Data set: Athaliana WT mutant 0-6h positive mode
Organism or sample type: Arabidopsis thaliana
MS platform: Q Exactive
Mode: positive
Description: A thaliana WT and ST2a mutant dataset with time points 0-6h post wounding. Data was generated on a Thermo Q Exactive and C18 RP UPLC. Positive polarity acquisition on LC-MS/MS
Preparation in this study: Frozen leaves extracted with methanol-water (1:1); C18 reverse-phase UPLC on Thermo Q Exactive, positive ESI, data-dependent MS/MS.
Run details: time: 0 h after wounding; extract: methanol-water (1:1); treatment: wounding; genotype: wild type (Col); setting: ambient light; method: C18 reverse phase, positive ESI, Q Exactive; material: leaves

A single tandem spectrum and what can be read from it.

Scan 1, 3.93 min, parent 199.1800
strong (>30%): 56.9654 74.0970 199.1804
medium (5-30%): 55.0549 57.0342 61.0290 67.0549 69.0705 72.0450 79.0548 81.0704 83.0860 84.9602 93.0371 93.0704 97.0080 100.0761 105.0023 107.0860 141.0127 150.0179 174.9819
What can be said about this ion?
C11H23N2O+; most likely C11H22N2O as [M+H]+. No structure assigned. Class: Organic carbonic acids and derivatives. Confidence 0.95.
Structure candidates for C11H22N2O [M+H]+, most likely first: 3-cyclohexyl-1,1-diethylurea, CCN(CC)C(=O)NC1CCCCC1, p=0.29 | not listed, p=0.71
